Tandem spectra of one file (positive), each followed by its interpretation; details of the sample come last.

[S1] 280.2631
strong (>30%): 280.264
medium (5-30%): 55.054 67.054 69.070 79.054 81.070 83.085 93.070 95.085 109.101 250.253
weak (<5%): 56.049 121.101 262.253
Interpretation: The ion is C18H34NO+. Eluted at 243 s. Energy setting: 30.
Annotated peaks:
m/z 55.054 C4H7+
m/z 56.049 C3H6N+
m/z 67.054 C5H7+
m/z 69.070 C5H9+
m/z 79.054 C6H7+
m/z 81.070 C6H9+
m/z 83.085 C6H11+
m/z 93.070 C7H9+
m/z 95.085 C7H11+
m/z 109.101 C8H13+
m/z 121.101 C9H13+
m/z 250.253 C17H32N+ loss of CH2O
m/z 262.253 C18H32N+ loss of H2O
m/z 280.264 C18H34NO+ precursor

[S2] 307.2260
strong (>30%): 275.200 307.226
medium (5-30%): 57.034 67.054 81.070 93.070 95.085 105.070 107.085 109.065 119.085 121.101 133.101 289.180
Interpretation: The ion is C19H31O3+. Eluted at 245 s. Energy setting: 30.
Annotated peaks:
m/z 57.034 C3H5O+
m/z 67.054 C5H7+
m/z 81.070 C6H9+
m/z 93.070 C7H9+
m/z 95.085 C7H11+
m/z 105.070 C8H9+
m/z 107.085 C8H11+
m/z 109.065 C7H9O+
m/z 119.085 C9H11+
m/z 121.101 C9H13+
m/z 133.101 C10H13+
m/z 275.200 C18H27O2+ loss of CH4O
m/z 307.226 C19H31O3+ precursor
Possible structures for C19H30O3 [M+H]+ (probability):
10% CCC=CCC1C(=O)C=CC1CCCCCCCC(=O)OC
90% something else

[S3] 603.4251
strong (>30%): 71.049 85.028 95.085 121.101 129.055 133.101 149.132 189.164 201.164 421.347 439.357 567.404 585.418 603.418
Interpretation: Unknown. Eluted at 245 s. Energy setting: 30.

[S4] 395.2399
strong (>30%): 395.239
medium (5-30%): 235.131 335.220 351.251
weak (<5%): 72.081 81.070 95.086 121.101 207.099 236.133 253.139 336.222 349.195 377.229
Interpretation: Ion C20H36NaO6+, likely [M+Na]+ of C20H36O6; structure open. Eluted at 245 s. Energy setting: 30.
Annotated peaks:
m/z 81.070 C6H9+
m/z 95.086 C7H11+
m/z 121.101 C9H13+
m/z 207.099 C10H16NaO3+
m/z 235.131 C12H20NaO3+
m/z 335.220 C18H32NaO4+ loss of C2H4O2
m/z 351.251 C19H36NaO4+ loss of CO2
m/z 377.229 C20H34NaO5+ loss of H2O
m/z 395.239 C20H36NaO6+ precursor

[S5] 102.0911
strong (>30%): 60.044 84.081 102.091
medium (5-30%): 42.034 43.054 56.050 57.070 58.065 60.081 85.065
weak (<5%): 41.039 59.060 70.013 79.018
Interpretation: The ion is C5H12NO+. Eluted at 246 s. Energy setting: 30.
Annotated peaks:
m/z 41.039 C3H5+ loss of C2H7NO
m/z 42.034 C2H4N+ loss of C3H8O
m/z 43.054 C3H7+ loss of C2H5NO
m/z 56.050 C3H6N+ loss of C2H6O
m/z 57.070 C4H9+ loss of CH3NO
m/z 58.065 C3H8N+ loss of C2H4O
m/z 60.044 C2H6NO+ loss of C3H6
m/z 60.081 C3H10N+ loss of C2H2O
m/z 84.081 C5H10N+ loss of H2O
m/z 85.065 C5H9O+ loss of NH3
m/z 102.091 C5H12NO+ precursor

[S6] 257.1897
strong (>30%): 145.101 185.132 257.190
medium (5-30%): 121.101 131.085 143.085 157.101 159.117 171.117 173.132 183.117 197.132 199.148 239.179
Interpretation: The ion is C18H25O+. Eluted at 246 s. Energy setting: 30.
Annotated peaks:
m/z 121.101 C9H13+
m/z 131.085 C10H11+
m/z 143.085 C11H11+
m/z 145.101 C11H13+
m/z 157.101 C12H13+
m/z 159.117 C12H15+ loss of C6H10O
m/z 171.117 C13H15+ loss of C5H10O
m/z 173.132 C13H17+ loss of C5H8O
m/z 183.117 C14H15+ loss of C4H10O
m/z 185.132 C14H17+ loss of C4H8O
m/z 197.132 C15H17+ loss of C3H8O
m/z 199.148 C15H19+ loss of C3H6O
m/z 239.179 C18H23+ loss of H2O
m/z 257.190 C18H25O+ precursor

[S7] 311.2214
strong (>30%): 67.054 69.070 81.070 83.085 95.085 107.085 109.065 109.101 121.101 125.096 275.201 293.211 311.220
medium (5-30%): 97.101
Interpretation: The ion is C18H31O4+. Eluted at 246 s. Energy setting: 30.
Annotated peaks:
m/z 67.054 C5H7+
m/z 69.070 C5H9+
m/z 81.070 C6H9+
m/z 83.085 C6H11+
m/z 95.085 C7H11+
m/z 97.101 C7H13+
m/z 107.085 C8H11+
m/z 109.065 C7H9O+
m/z 109.101 C8H13+
m/z 121.101 C9H13+
m/z 125.096 C8H13O+
m/z 275.201 C18H27O2+ loss of 2 H2O
m/z 293.211 C18H29O3+ loss of H2O
m/z 311.220 C18H31O4+ precursor

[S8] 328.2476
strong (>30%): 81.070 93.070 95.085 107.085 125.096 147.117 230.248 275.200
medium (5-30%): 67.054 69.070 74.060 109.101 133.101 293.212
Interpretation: The ion is C18H34NO4+. Eluted at 247 s. Energy setting: 30.
Annotated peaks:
m/z 67.054 C5H7+
m/z 69.070 C5H9+
m/z 81.070 C6H9+
m/z 93.070 C7H9+
m/z 95.085 C7H11+
m/z 107.085 C8H11+
m/z 109.101 C8H13+
m/z 125.096 C8H13O+
m/z 133.101 C10H13+
m/z 147.117 C11H15+
m/z 230.248 C14H32NO+ loss of C4H2O3
m/z 275.200 C18H27O2+ loss of 2 H2O + NH3
m/z 293.212 C18H29O3+ loss of H2O + NH3

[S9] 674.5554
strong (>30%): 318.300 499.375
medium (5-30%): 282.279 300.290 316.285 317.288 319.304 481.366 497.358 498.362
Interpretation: Unassigned. Eluted at 248 s. Energy setting: 30.

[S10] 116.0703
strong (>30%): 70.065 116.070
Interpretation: Best structure, with high confidence: Proline, O=C(O)C1CCCN1 (C5H9NO2, [M+H]+). Class: Carboxylic acids and derivatives. Eluted at 248 s. Energy setting: 30.
Annotated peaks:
m/z 70.065 C4H8N+ pyrrolinium (proline/pyrrolidine immonium)
m/z 116.070 C5H10NO2+ precursor
Possible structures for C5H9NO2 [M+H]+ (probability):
92% Proline, O=C(O)C1CCCN1
8% something else

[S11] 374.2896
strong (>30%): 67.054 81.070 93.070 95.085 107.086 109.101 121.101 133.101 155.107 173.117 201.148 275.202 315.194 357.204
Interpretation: The ion is C20H40NO5+. Eluted at 248 s. Energy setting: 30.
Annotated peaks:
m/z 67.054 C5H7+
m/z 81.070 C6H9+
m/z 93.070 C7H9+
m/z 95.085 C7H11+
m/z 107.086 C8H11+
m/z 109.101 C8H13+
m/z 121.101 C9H13+
m/z 133.101 C10H13+
m/z 155.107 C9H15O2+
m/z 173.117 C9H17O3+
m/z 201.148 C11H21O3+
m/z 275.202 C18H27O2+ loss of C2H13NO3

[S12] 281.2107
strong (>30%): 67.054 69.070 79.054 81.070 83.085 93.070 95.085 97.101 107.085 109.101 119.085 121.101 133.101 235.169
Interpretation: The ion is C17H29O3+. Eluted at 249 s. Energy setting: 30.
Annotated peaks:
m/z 67.054 C5H7+
m/z 69.070 C5H9+
m/z 79.054 C6H7+
m/z 81.070 C6H9+
m/z 83.085 C6H11+
m/z 93.070 C7H9+
m/z 95.085 C7H11+
m/z 97.101 C7H13+
m/z 107.085 C8H11+
m/z 109.101 C8H13+
m/z 119.085 C9H11+
m/z 121.101 C9H13+
m/z 133.101 C10H13+
m/z 235.169 C15H23O2+ loss of C2H6O

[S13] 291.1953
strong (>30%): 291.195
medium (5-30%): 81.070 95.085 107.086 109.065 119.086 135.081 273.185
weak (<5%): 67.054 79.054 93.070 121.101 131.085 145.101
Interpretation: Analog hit: FA 18:2;O3 | [M+H-2H2O]+ | delta -2.0157 | -H2. That gives C18H27O3+. The scaffold is a hypothesis. Eluted at 249 s. Energy setting: 30.
Annotated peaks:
m/z 67.054 C5H7+
m/z 79.054 C6H7+
m/z 81.070 C6H9+
m/z 93.070 C7H9+
m/z 95.085 C7H11+
m/z 107.086 C8H11+
m/z 109.065 C7H9O+
m/z 119.086 C9H11+
m/z 121.101 C9H13+
m/z 131.085 C10H11+
m/z 135.081 C9H11O+
m/z 145.101 C11H13+
m/z 273.185 C18H25O2+ loss of H2O
m/z 291.195 C18H27O3+ precursor

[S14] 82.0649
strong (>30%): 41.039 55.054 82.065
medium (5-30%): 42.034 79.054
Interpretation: The ion is C5H8N+. Eluted at 250 s. Energy setting: 30.
Annotated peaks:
m/z 41.039 C3H5+ loss of C2H3N
m/z 42.034 C2H4N+ loss of C3H4
m/z 55.054 C4H7+ loss of HCN
m/z 82.065 C5H8N+ precursor

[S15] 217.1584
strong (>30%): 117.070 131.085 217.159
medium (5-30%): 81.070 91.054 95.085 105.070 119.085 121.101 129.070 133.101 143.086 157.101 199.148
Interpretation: The ion is C15H21O+. Eluted at 251 s. Energy setting: 30.
Annotated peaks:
m/z 81.070 C6H9+
m/z 91.054 C7H7+
m/z 95.085 C7H11+
m/z 105.070 C8H9+
m/z 117.070 C9H9+
m/z 119.085 C9H11+ loss of C6H10O
m/z 121.101 C9H13+ loss of C6H8O
m/z 129.070 C10H9+ loss of C5H12O
m/z 131.085 C10H11+ loss of C5H10O
m/z 133.101 C10H13+ loss of C5H8O
m/z 143.086 C11H11+ loss of C4H10O
m/z 157.101 C12H13+ loss of C3H8O
m/z 199.148 C15H19+ loss of H2O
m/z 217.159 C15H21O+ precursor

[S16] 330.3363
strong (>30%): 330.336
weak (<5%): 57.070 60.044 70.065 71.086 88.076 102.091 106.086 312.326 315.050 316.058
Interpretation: The ion is C20H44NO2+. Class: Fatty Acyls. Eluted at 251 s. Energy setting: 30.
Annotated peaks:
m/z 57.070 C4H9+
m/z 71.086 C5H11+
m/z 312.326 C20H42NO+ loss of H2O
m/z 330.336 C20H44NO2+ precursor

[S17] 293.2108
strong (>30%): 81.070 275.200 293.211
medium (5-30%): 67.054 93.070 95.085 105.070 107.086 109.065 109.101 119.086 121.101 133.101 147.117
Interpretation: The ion is C18H29O3+. Eluted at 252 s. Energy setting: 30.
Annotated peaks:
m/z 67.054 C5H7+
m/z 81.070 C6H9+
m/z 93.070 C7H9+
m/z 95.085 C7H11+
m/z 105.070 C8H9+
m/z 107.086 C8H11+
m/z 109.065 C7H9O+
m/z 109.101 C8H13+
m/z 119.086 C9H11+
m/z 121.101 C9H13+
m/z 133.101 C10H13+
m/z 147.117 C11H15+
m/z 275.200 C18H27O2+ loss of H2O
m/z 293.211 C18H29O3+ precursor

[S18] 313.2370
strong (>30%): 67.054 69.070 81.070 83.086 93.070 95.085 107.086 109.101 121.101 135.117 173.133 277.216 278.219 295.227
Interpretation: The ion is C18H33O4+. Eluted at 252 s. Energy setting: 30.
Annotated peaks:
m/z 67.054 C5H7+
m/z 69.070 C5H9+
m/z 81.070 C6H9+
m/z 83.086 C6H11+
m/z 93.070 C7H9+
m/z 95.085 C7H11+
m/z 107.086 C8H11+
m/z 109.101 C8H13+
m/z 121.101 C9H13+
m/z 135.117 C10H15+
m/z 277.216 C18H29O2+ loss of 2 H2O
m/z 295.227 C18H31O3+ loss of H2O

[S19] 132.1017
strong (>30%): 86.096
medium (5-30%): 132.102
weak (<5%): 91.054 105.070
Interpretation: Ion C6H14NO2+, likely [M+H]+ of C6H13NO2; structure open. Class: Carboxylic acids and derivatives. Eluted at 252 s. Energy setting: 30.
Annotated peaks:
m/z 86.096 C5H12N+ loss of CH2O2
m/z 132.102 C6H14NO2+ precursor
Possible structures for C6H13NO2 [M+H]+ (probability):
7% 2-(propylamino)propanoic acid, CCCNC(C)C(=O)O
7% Leucine, CC(C)CC(N)C(=O)O
86% something else

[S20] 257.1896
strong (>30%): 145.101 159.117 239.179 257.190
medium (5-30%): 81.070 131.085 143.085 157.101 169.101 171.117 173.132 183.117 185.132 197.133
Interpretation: The ion is C18H25O+. Eluted at 253 s. Energy setting: 30.
Annotated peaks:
m/z 81.070 C6H9+
m/z 131.085 C10H11+
m/z 143.085 C11H11+
m/z 145.101 C11H13+
m/z 157.101 C12H13+
m/z 159.117 C12H15+ loss of C6H10O
m/z 169.101 C13H13+ loss of C5H12O
m/z 171.117 C13H15+ loss of C5H10O
m/z 173.132 C13H17+ loss of C5H8O
m/z 183.117 C14H15+ loss of C4H10O
m/z 185.132 C14H17+ loss of C4H8O
m/z 197.133 C15H17+ loss of C3H8O
m/z 239.179 C18H23+ loss of H2O
m/z 257.190 C18H25O+ precursor

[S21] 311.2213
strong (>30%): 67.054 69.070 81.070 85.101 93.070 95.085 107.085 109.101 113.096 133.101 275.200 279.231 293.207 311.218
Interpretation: No confident match or formula. Eluted at 253 s. Energy setting: 30.

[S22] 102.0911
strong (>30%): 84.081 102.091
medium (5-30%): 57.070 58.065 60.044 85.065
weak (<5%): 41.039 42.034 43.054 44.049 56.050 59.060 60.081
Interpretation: The ion is C5H12NO+. Eluted at 253 s. Energy setting: 30.
Annotated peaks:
m/z 41.039 C3H5+ loss of C2H7NO
m/z 42.034 C2H4N+ loss of C3H8O
m/z 43.054 C3H7+ loss of C2H5NO
m/z 44.049 C2H6N+ loss of C3H6O
m/z 56.050 C3H6N+ loss of C2H6O
m/z 57.070 C4H9+ loss of CH3NO
m/z 58.065 C3H8N+ loss of C2H4O
m/z 60.044 C2H6NO+ loss of C3H6
m/z 60.081 C3H10N+ loss of C2H2O
m/z 84.081 C5H10N+ loss of H2O
m/z 85.065 C5H9O+ loss of NH3
m/z 102.091 C5H12NO+ precursor

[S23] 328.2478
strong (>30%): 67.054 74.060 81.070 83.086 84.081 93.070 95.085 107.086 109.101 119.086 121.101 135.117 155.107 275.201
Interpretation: The ion is C18H34NO4+. Eluted at 253 s. Energy setting: 30.
Annotated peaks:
m/z 67.054 C5H7+
m/z 81.070 C6H9+
m/z 83.086 C6H11+
m/z 93.070 C7H9+
m/z 95.085 C7H11+
m/z 107.086 C8H11+
m/z 109.101 C8H13+
m/z 119.086 C9H11+
m/z 121.101 C9H13+
m/z 135.117 C10H15+
m/z 155.107 C9H15O2+
m/z 275.201 C18H27O2+ loss of 2 H2O + NH3

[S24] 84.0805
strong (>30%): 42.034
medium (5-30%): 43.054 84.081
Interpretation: The ion is C5H10N+. Class: Organonitrogen compounds. Possibly formed in the source. Eluted at 254 s. Energy setting: 30.
Annotated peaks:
m/z 42.034 C2H4N+ loss of C3H6
m/z 43.054 C3H7+ loss of C2H3N
m/z 84.081 C5H10N+ precursor

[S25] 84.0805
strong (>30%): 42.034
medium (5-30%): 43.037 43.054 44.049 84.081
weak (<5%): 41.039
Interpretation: The ion is C5H10N+. Class: Organonitrogen compounds. Possibly formed in the source. Eluted at 255 s. Energy setting: 30.
Annotated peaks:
m/z 41.039 C3H5+ loss of C2H5N
m/z 42.034 C2H4N+ loss of C3H6
m/z 43.054 C3H7+ loss of C2H3N
m/z 44.049 C2H6N+ loss of C3H4
m/z 84.081 C5H10N+ precursor

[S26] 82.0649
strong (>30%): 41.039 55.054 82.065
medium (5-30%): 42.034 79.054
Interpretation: The ion is C5H8N+. Eluted at 256 s. Energy setting: 30.
Annotated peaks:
m/z 41.039 C3H5+ loss of C2H3N
m/z 42.034 C2H4N+ loss of C3H4
m/z 55.054 C4H7+ loss of HCN
m/z 82.065 C5H8N+ precursor

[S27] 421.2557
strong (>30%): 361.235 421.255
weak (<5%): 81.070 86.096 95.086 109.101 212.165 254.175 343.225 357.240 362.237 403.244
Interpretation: Ion C22H38NaO6+, likely [M+Na]+ of C22H38O6; structure open. Class: Prenol lipids. Eluted at 257 s. Energy setting: 30.
Annotated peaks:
m/z 81.070 C6H9+
m/z 95.086 C7H11+
m/z 109.101 C8H13+
m/z 357.240 C21H34NaO3+ loss of CH2O2 + H2O
m/z 361.235 C20H34NaO4+ loss of C2H4O2
m/z 403.244 C22H36NaO5+ loss of H2O
m/z 421.255 C22H38NaO6+ precursor

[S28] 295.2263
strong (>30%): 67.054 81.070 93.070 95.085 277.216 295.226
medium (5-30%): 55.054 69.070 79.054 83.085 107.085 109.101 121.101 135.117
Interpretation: The ion is C18H31O3+. Eluted at 258 s. Energy setting: 30.
Annotated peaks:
m/z 55.054 C4H7+
m/z 67.054 C5H7+
m/z 69.070 C5H9+
m/z 79.054 C6H7+
m/z 81.070 C6H9+
m/z 83.085 C6H11+
m/z 93.070 C7H9+
m/z 95.085 C7H11+
m/z 107.085 C8H11+
m/z 109.101 C8H13+
m/z 121.101 C9H13+
m/z 135.117 C10H15+
m/z 277.216 C18H29O2+ loss of H2O
m/z 295.226 C18H31O3+ precursor

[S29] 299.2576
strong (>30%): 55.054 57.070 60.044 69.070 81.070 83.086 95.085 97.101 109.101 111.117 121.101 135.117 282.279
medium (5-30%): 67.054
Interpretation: The ion is C18H35O3+. Eluted at 258 s. Energy setting: 30.
Annotated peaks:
m/z 55.054 C4H7+
m/z 57.070 C4H9+
m/z 67.054 C5H7+
m/z 69.070 C5H9+
m/z 81.070 C6H9+
m/z 83.086 C6H11+
m/z 95.085 C7H11+
m/z 97.101 C7H13+
m/z 109.101 C8H13+
m/z 111.117 C8H15+
m/z 121.101 C9H13+
m/z 135.117 C10H15+

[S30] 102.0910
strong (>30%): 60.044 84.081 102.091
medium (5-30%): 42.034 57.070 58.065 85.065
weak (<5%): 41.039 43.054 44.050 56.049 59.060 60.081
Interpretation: The ion is C5H12NO+. Eluted at 259 s. Energy setting: 30.
Annotated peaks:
m/z 41.039 C3H5+ loss of C2H7NO
m/z 42.034 C2H4N+ loss of C3H8O
m/z 43.054 C3H7+ loss of C2H5NO
m/z 44.050 C2H6N+ loss of C3H6O
m/z 56.049 C3H6N+ loss of C2H6O
m/z 57.070 C4H9+ loss of CH3NO
m/z 58.065 C3H8N+ loss of C2H4O
m/z 60.044 C2H6NO+ loss of C3H6
m/z 60.081 C3H10N+ loss of C2H2O
m/z 84.081 C5H10N+ loss of H2O
m/z 85.065 C5H9O+ loss of NH3
m/z 102.091 C5H12NO+ precursor

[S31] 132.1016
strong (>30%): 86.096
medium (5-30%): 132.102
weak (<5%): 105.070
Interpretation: Ion C6H14NO2+, likely [M+H]+ of C6H13NO2; structure open. Class: Carboxylic acids and derivatives. Eluted at 259 s. Energy setting: 30.
Annotated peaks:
m/z 86.096 C5H12N+ loss of CH2O2
m/z 132.102 C6H14NO2+ precursor
Possible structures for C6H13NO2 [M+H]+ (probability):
7% 2-(propylamino)propanoic acid, CCCNC(C)C(=O)O
7% Leucine, CC(C)CC(N)C(=O)O
86% something else

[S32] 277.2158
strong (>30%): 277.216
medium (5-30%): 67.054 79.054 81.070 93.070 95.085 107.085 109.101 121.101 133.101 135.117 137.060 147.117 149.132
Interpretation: The ion is C18H29O2+. Class: Fatty Acyls. Eluted at 260 s. Energy setting: 30.
Annotated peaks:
m/z 67.054 C5H7+
m/z 79.054 C6H7+
m/z 81.070 C6H9+
m/z 93.070 C7H9+
m/z 95.085 C7H11+
m/z 107.085 C8H11+
m/z 109.101 C8H13+
m/z 121.101 C9H13+
m/z 133.101 C10H13+
m/z 135.117 C10H15+
m/z 137.060 C8H9O2+
m/z 147.117 C11H15+
m/z 149.132 C11H17+
m/z 277.216 C18H29O2+ precursor

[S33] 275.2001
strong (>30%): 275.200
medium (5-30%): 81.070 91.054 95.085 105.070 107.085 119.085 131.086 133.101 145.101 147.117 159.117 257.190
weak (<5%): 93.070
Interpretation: The ion is C18H27O2+. Class: Fatty Acyls. Eluted at 260 s. Energy setting: 30.
Annotated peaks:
m/z 81.070 C6H9+
m/z 91.054 C7H7+
m/z 93.070 C7H9+
m/z 95.085 C7H11+
m/z 105.070 C8H9+
m/z 107.085 C8H11+
m/z 119.085 C9H11+
m/z 131.086 C10H11+
m/z 133.101 C10H13+
m/z 145.101 C11H13+
m/z 147.117 C11H15+
m/z 159.117 C12H15+
m/z 257.190 C18H25O+ loss of H2O
m/z 275.200 C18H27O2+ precursor

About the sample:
Species: Medicago sativa (alfalfa silage)
MS platform: Thermo Orbitrap Exploris 120
Study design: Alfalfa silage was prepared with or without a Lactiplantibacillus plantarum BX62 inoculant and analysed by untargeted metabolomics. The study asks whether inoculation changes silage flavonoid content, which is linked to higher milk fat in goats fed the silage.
Material: alfalfa silage
Method: positive mode
Treatment: no inoculation (water spray control)
This injection: chromatography: Reversed phase; Phenomenex Kinetex HILIC (50 x 2.1 mm, 2.6 μm); factor: No inoculation
Title: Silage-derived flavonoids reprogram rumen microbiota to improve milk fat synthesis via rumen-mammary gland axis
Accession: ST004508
